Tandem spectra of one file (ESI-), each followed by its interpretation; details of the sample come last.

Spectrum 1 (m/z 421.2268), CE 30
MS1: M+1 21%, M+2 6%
421.2279 | 16 = precursor / 375.2481 | 19 / 374.2460 | 54 / 80.9653 | 100 = HO3S-
Interpretation: Ion C20H37O7S-, likely [M-H]- of C20H38O7S; structure open. Likely class: Fatty Acyls. (p = 0.99). Observed at 5.8 min.
Chance of each structure for C20H38O7S [M-H]-: Docusate, CCCCC(CC)COC(=O)CC(C(=O)OCC(CC)CCCC)S(=O)(=O)O: 0.30; 1,4-dioctoxy-1,4-dioxobutane-2-sulfonic acid, CCCCCCCCOC(=O)CC(C(=O)OCCCCCCCC)S(=O)(=O)O: 0.11; CC(COC(=O)CC(C(=O)OCC(C)CC(C)(C)C)S(=O)(=O)O)CC(C)(C)C: 0.08; 2,3-bis(2-ethylhexyl)-2-sulfobutanedioic acid, CCCCC(CC)CC(C(=O)O)C(CC(CC)CCCC)(C(=O)O)S(=O)(=O)O: 0.07; 1,4-di(octan-4-yloxy)-1,4-dioxobutane-2-sulfonic acid, CCCCC(CCC)OC(=O)CC(C(=O)OC(CCC)CCCC)S(=O)(=O)O: 0.05; something else: 0.39

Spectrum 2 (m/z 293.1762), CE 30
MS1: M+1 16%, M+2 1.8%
293.1760 | 6 = precursor / 237.1100 | 5 / 236.1056 | 99 = C13H16O4-• / 222.1584 | 5 / 221.1548 | 100 = C14H21O2- (C3H4O2 lost) / 220.1471 | 32 = C14H20O2-• / 71.0139 | 7 = C3H3O2-
Interpretation: The ion is C17H25O4-. Likely class: Prenol lipids. (p = 1.00). Observed at 4.8 min.

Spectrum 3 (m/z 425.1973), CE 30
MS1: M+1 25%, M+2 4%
425.1980 | 100 = precursor / 407.1874 | 8 = C25H27O5- (H2O lost) / 381.2076 | 3 = C24H29O4- (CO2 lost) / 328.1318 | 2 = C19H20O5-• / 323.0935 | 10 = C19H15O5- / 312.1374 | 1 / 290.0757 | 1 / 289.0721 | 23 = C15H13O6- / 288.0863 | 2 / 273.0770 | 2 = C15H13O5- / 261.0779 | 6 = C14H13O5-
Interpretation: Ion C25H29O6-, likely [M-H]- of C25H30O6; structure open. (p = 0.98). Observed at 6.8 min.

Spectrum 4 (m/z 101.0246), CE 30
101.0244 | 100 = precursor / 73.0296 | 89 = C3H5O2- (CO lost) / 59.0140 | 37 = C2H3O2- (C2H2O lost) / 57.0348 | 26 = C3H5O- (CO2 lost) / 46.9922 | 22 / 40.0069 | 24
Interpretation: The ion is C4H5O3-. (p = 1.00). Observed at 5.1 min.

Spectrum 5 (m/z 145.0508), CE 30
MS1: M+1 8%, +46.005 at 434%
145.0503 | 81 = precursor / 127.0409 | 73 = C6H7O3- (H2O lost) / 101.0610 | 100 = C5H9O2- (CO2 lost) / 85.9118 | 71
Interpretation: The ion is C6H9O4-. (p = 1.00). Observed at 1.2 min.

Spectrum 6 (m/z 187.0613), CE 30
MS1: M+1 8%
187.0623 | 92 = precursor / 143.0725 | 100 = C7H11O3- (CO2 lost) / 125.0980 | 89 / 125.0611 | 80 = C7H9O2- (CH2O3 lost) / 85.0296 | 86 = C4H5O2- / 58.9360 | 40
Interpretation: Ion C8H11O5-, likely [M-H]- of C8H12O5; structure open. (p = 0.94). Observed at 0.4 min.

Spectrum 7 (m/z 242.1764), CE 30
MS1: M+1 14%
242.1765 | 100 = precursor / 225.1508 | 50 = C13H21O3- (NH3 lost) / 181.1599 | 14 = C12H21O- (CH3NO2 lost) / 159.9056 | 5 / 75.9536 | 5
Interpretation: The ion is C13H24NO3-. (p = 0.95). Observed at 4.2 min.
Chance of each structure for C13H25NO3 [M-H]-: 2-amino-8-oxotridecanoic acid, CCCCCC(=O)CCCCCC(N)C(=O)O: 0.08; 2-amino-4-oxotridecanoic acid, CCCCCCCCCC(=O)CC(N)C(=O)O: 0.04; Val-C8:0, CCCCCCCC(=O)NC(C(=O)O)C(C)C: 0.03; something else: 0.85

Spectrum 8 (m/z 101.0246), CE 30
101.0247 | 100 = precursor / 91.0491 | 17 / 73.0298 | 94 = C3H5O2- (CO lost) / 59.0140 | 29 = C2H3O2- (C2H2O lost) / 57.0346 | 41 = C3H5O- (CO2 lost) / 42.0325 | 18
Interpretation: The ion is C4H5O3-. (p = 1.00). Observed at 0.9 min.

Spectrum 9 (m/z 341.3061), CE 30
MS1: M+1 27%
284.2685 | 10 / 283.2645 | 100 = C18H35O2- (C3H6O lost) / 152.1869 | 4 / 76.9307 | 4 / 61.0896 | 4
Interpretation: Ion C21H41O3-, likely [M-H]- of C21H42O3; structure open. Likely class: Fatty Acyls. (p = 0.92). Observed at 5.8 min.
Chance of each structure for C21H42O3 [M-H]-: Propylene glycol monostearate, CCCCCCCCCCCCCCCCCC(=O)OCC(C)O: 0.39; something else: 0.61

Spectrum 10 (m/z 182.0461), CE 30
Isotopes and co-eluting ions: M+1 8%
182.0465 | 31 = precursor / 155.9742 | 23 / 138.0568 | 100 = C7H8NO2- (CO2 lost) / 118.9399 | 25
Interpretation: Ion C8H8NO4-, likely [M-H]- of C8H9NO4; structure open. (p = 0.97). Observed at 2.1 min.
Chance of each structure for C8H9NO4 [M-H]-: Dihydroxyphenylglycine, NC(C(=O)O)c1cc(O)cc(O)c1: 0.30; something else: 0.70

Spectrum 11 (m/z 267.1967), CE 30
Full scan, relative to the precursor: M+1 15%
267.1968 | 100 = precursor / 249.1869 | 1 = C16H25O2- (H2O lost) / 223.2076 | 2 = C15H27O- (CO2 lost) / 199.7907 | 1 / 165.1288 | 2 = C11H17O- / 159.1403 | 1 = C9H19O2- / 99.0811 | 1 = C6H11O- / 96.9604 | 1 / 84.0043 | 1 / 63.9632 | 1 / 62.9657 | 1 / 54.0198 | 1
Interpretation: The ion is C16H27O3-. (p = 0.97). Observed at 5.8 min.
Chance of each structure for C16H28O3 [M-H]-: 3-oxo-2-pentyl-cyclopentanehexanoic acid, CCCCCC1C(=O)CCC1CCCCCC(=O)O: 0.07; something else: 0.93

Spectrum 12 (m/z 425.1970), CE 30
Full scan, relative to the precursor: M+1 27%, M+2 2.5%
425.1985 | 98 = precursor / 382.2114 | 15 / 381.2079 | 100 = C24H29O4- (CO2 lost) / 312.1372 | 58 = C19H20O4-• / 284.1404 | 10 / 262.0801 | 6
Interpretation: Ion C25H29O6-, likely [M-H]- of C25H30O6; structure open. (p = 0.98). Observed at 5.6 min.

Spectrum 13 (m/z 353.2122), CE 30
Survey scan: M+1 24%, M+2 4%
353.2125 | 100 = precursor / 184.1657 | 1 / 177.0921 | 13 = C11H13O2- / 163.1129 | 10 = C11H15O- / 148.9375 | 1 / 127.0969 | 1
Interpretation: Ion C23H29O3-, likely [M-H]- of C23H30O3; structure open. Likely class: Benzene and substituted derivatives. (p = 0.99). Observed at 6.6 min.
Chance of each structure for C23H30O3 [M-H]-: Cc1cc(Cc2cc(C)cc(C(C)(C)C=O)c2O)c(O)c(C(C)(C)C)c1 (in silico): 0.10; Cc1cc(C(C)(C)C)cc(Cc2cc(C(C)(C)C)cc(C=O)c2O)c1O: 0.09; Cc1cc(Cc2cc(C=O)cc(C(C)(C)C)c2O)c(O)c(C(C)(C)C)c1 (in silico): 0.04; bis(3-tert-butyl-2-hydroxy-5-methylphenyl)methanone, Cc1cc(C(=O)c2cc(C)cc(C(C)(C)C)c2O)c(O)c(C(C)(C)C)c1: 0.03; something else: 0.74

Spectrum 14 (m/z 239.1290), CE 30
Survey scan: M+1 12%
196.1428 | 46 / 195.1392 | 100 = C12H19O2- (CO2 lost) / 167.1443 | 16 = C11H19O- (C2O3 lost) / 154.0634 | 47 = C8H10O3-• / 128.0651 | 9 / 80.1143 | 9
Interpretation: Ion C13H19O4-, likely [M-H]- of C13H20O4; structure open. (p = 0.95). Observed at 5.1 min.
Chance of each structure for C13H20O4 [M-H]-: CC(C)CC(=O)C1=C(O)C(CC(C)C)OC1=O: 0.07; CC(C)(C)C(=O)C1(O)OC(=O)C=C1C(C)(C)C (in silico): 0.07; something else: 0.86

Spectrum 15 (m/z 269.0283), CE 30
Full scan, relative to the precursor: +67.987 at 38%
201.0412 | 100 = C8H9O6- (CHNaO2 lost) / 189.9889 | 50 / 114.9321 | 48
Interpretation: The ion is C9H10NaO8-. Another ion of the same compound would help confirm this. (p = 0.93). Observed at 1.0 min.

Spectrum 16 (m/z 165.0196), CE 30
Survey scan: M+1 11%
165.0199 | 42 = precursor / 147.0450 | 10 / 136.9331 | 14 / 121.0299 | 100 = C7H5O2- (CO2 lost) / 75.9242 | 6
Interpretation: Ion C8H5O4-, likely [M-H]- of C8H6O4; structure open. (p = 0.99). Observed at 3.4 min.
Chance of each structure for C8H6O4 [M-H]-: Terephthalic acid, O=C(O)c1ccc(C(=O)O)cc1: 0.36; something else: 0.64

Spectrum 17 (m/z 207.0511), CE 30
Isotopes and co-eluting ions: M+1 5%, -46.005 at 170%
170.8835 | 73 / 161.0464 | 99 = C6H9O5- (CH2O2 lost) / 148.8646 | 70 / 146.8674 | 52 / 73.0295 | 100 = C3H5O2-
Interpretation: The ion is C7H11O7-. (p = 1.00). Observed at 0.7 min.

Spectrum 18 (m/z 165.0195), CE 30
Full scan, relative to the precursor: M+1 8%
165.0197 | 100 = precursor / 147.0454 | 12 / 138.0566 | 9 / 137.0249 | 51 = C7H5O3- (CO lost) / 124.9078 | 4 / 121.0299 | 10 = C7H5O2- (CO2 lost) / 120.0461 | 5 / 108.0461 | 5 / 96.9702 | 5
Interpretation: The ion is C8H5O4-. (p = 0.98). Observed at 0.9 min.
Chance of each structure for C8H6O4 [M-H]-: O=C1COc2c1ccc(O)c2O: 0.20; 5,6-dihydroxy-1-benzofuran-3-one, O=C1COc2cc(O)c(O)cc21: 0.10; something else: 0.70

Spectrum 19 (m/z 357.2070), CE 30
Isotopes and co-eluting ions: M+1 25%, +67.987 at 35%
357.2064 | 100 = precursor / 339.1971 | 64 = C22H27O3- (H2O lost) / 313.2194 | 25 = C21H29O2- (CO2 lost) / 311.2035 | 18 = C21H27O2- (CH2O2 lost) / 289.8464 | 9 / 289.1451 | 11 = C17H21O4- (C5H8 lost) / 179.1084 | 16 = C11H15O2- / 162.9547 | 8 / 93.9911 | 8
Interpretation: The ion is C22H29O4-. (p = 1.00). Observed at 5.4 min.

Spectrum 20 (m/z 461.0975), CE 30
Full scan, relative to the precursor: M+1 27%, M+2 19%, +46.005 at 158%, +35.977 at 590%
461.0984 | 100 = precursor / 454.9858 | 5 / 443.0883 | 6 = C18H16FN8OS2- (H2O lost) / 347.0137 | 15 = C11H7N8O2S2- / 328.9991 | 35 / 225.9507 | 5 / 148.8822 | 5 / 146.8783 | 5 / 143.0629 | 5 = C6H8FN2O- / 98.9892 | 5 = C4FO2- / 93.0488 | 5 = C2H9N2S-
Interpretation: Precursor ion composition C18H18FN8O2S2-; no structure assigned. Observed at 5.8 min.

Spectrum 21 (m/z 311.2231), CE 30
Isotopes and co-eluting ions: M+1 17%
311.2216 | 72 = precursor / 157.0874 | 100 = C8H13O3- / 153.1295 | 44 = C10H17O- / 118.8644 | 43
Interpretation: The ion is C18H31O4-. (p = 0.96). Observed at 5.3 min.

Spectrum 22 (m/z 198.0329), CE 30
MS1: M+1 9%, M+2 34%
198.0324 | 52 = precursor / 181.0074 | 100 = C9H6ClO2- (NH3 lost) / 170.1402 | 27 / 125.0167 | 51 = C7H6Cl- (C2H3NO2 lost) / 72.0093 | 49 = C2H2NO2-
Interpretation: The ion is C9H9ClNO2-. Likely class: Carboxylic acids and derivatives. (p = 1.00). Observed at 1.8 min.

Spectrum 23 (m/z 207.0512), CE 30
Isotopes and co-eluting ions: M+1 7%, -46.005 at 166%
199.8781 | 28 / 192.0451 | 32 / 163.9199 | 34 / 161.0462 | 100 = C6H9O5- (CH2O2 lost) / 73.0299 | 50 = C3H5O2- / 67.0776 | 28
Interpretation: The ion is C7H11O7-. (p = 1.00). Observed at 4.0 min.

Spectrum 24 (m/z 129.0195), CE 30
85.0667 | 35 / 85.0300 | 63 = C4H5O2- (CO2 lost) / 59.0140 | 100 = C2H3O2- (C3H2O2 lost) / 57.0352 | 54 = C3H5O- (C2O3 lost) / 51.0367 | 43
Interpretation: Ion C5H5O4-, likely [M-H]- of C5H6O4; structure open. (p = 0.97). Observed at 0.2 min.
Chance of each structure for C5H6O4 [M-H]-: Itaconic acid, C=C(CC(=O)O)C(=O)O: 0.19; Acetylpyruvic acid, CC(=O)CC(=O)C(=O)O: 0.09; 3-hydroxy-3-methyloxolane-2,5-dione, CC1(O)CC(=O)OC1=O: 0.04; O=C1CCC(C(=O)O)O1: 0.04; something else: 0.64

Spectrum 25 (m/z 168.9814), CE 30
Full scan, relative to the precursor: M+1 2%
168.9820 | 37 = precursor / 125.0244 | 38 / 123.9834 | 5 / 96.9602 | 100 = HO4S- (C3H4O2 lost) / 89.0244 | 11 = C3H5O3- (SO3 lost) / 71.0144 | 5 = C3H3O2- (H2O4S lost) / 65.0686 | 5
Interpretation: Ion C3H5O6S-, likely [M-H]- of C3H6O6S; structure open. Likely class: Organic sulfuric acids and derivatives. (p = 0.99). Observed at 0.7 min.
Chance of each structure for C3H6O6S [M-H]-: 2-O-sulfolactic acid, CC(OS(=O)(=O)O)C(=O)O: 0.34; Glycerone sulfate, O=C(CO)COS(=O)(=O)O: 0.04; (1-hydroxy-3-oxopropan-2-yl) hydrogen sulfate, O=CC(CO)OS(=O)(=O)O: 0.04; something else: 0.58

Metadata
Acquired on: Thermo Orbitrap Exploris 120
Treatment: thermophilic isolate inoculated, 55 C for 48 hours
Material: sterilized milk culture
Method: negative ion mode
Group: thermophile
Strain: isolate ER1
Run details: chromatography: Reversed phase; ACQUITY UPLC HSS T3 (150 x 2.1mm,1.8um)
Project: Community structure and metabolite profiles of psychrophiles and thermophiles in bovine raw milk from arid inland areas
